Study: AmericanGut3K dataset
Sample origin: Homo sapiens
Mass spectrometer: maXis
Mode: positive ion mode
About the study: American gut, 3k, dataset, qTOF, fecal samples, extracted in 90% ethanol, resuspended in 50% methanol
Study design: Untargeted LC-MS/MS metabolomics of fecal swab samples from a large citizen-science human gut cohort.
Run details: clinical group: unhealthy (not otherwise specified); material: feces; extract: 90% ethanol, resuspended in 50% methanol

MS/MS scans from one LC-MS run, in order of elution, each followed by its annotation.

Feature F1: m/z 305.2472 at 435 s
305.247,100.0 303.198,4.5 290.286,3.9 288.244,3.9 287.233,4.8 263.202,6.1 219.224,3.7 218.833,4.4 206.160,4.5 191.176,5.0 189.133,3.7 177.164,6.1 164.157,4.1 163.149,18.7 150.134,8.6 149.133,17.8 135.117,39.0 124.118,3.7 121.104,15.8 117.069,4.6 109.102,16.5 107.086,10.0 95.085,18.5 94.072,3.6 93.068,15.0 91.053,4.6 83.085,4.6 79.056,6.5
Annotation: The ion is C20H33O2+. (p = 1.00).
Annotated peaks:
  83.085 C6H11+
  91.053 C7H7+
  95.085 C7H11+
  107.086 C8H11+
  109.102 C8H13+
  117.069 C9H9+
  135.117 C10H15+
  149.133 C11H17+
  163.149 C12H19+
  177.164 C13H21+
  305.247 C20H33O2+ (precursor)

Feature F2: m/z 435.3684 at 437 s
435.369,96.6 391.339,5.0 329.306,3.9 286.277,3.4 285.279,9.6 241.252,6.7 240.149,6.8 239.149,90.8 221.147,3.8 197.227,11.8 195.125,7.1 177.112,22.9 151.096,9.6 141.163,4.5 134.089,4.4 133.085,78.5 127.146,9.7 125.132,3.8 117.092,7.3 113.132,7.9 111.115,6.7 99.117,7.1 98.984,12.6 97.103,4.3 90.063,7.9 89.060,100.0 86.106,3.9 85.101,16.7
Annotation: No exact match. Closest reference: Laureth-5, CCCCCCCCCCCCOCCOCCOCCOCCOCCO ([M+H]+ 407.3367), shifted by +28.0313 (+C2H4). So [M+H]+ of C24H50O6. Most simply C2H4 more (chain two carbons longer, or two methyls), position undetermined. The scaffold is a hypothesis.
Annotated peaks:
  85.101 C6H13+
  99.117 C7H15+
  113.132 C8H17+
  117.092 C6H13O2+
  125.132 C9H17+
  141.163 C10H21+
  151.096 C6H15O4+
  197.227 C14H29+
  239.149 C10H23O6+
  435.369 C24H51O6+ (precursor)

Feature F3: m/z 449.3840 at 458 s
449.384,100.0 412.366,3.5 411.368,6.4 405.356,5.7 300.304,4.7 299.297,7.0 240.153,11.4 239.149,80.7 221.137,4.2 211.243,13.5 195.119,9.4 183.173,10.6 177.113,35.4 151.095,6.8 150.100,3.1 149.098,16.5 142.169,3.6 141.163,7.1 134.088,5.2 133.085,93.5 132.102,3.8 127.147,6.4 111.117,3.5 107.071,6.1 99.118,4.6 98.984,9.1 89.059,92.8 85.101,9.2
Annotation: The ion is C25H53O6+. Class: Organooxygen compounds. (p = 0.99).
Annotated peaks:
  85.101 C6H13+
  107.071 C4H11O3+
  127.147 C9H19+
  141.163 C10H21+
  211.243 C15H31+
  239.149 C10H23O6+
  405.356 C23H49O5+ (loss of C2H4O)
  449.384 C25H53O6+ (precursor)

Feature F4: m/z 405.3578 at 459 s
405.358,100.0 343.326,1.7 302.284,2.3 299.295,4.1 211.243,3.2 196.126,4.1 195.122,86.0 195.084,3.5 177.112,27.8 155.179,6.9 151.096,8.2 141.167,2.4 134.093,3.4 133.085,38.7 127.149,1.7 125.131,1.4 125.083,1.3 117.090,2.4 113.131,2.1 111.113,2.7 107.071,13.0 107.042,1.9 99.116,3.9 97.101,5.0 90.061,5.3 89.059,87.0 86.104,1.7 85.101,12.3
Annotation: The ion is C23H49O5+. Class: Organooxygen compounds. (p = 1.00).
Annotated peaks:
  85.101 C6H13+
  97.101 C7H13+
  107.071 C4H11O3+
  151.096 C6H15O4+
  155.179 C11H23+
  195.122 C8H19O5+
  299.295 C19H39O2+
  405.358 C23H49O5+ (precursor)

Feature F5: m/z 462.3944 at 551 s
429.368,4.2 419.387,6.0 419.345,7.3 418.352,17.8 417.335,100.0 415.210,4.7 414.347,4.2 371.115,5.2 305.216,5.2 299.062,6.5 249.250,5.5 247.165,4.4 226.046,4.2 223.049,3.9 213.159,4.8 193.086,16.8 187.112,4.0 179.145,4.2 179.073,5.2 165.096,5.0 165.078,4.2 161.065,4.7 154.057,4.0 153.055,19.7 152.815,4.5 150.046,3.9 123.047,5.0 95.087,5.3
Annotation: The ion is C29H52NO3+. (p = 0.91).
Annotated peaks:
  153.055 C8H9O3+
  187.112 C13H15O+
  193.086 C11H13O3+
  417.335 C27H45O3+ (loss of C2H7N)
  419.387 C28H51O2+ (loss of HNCO)
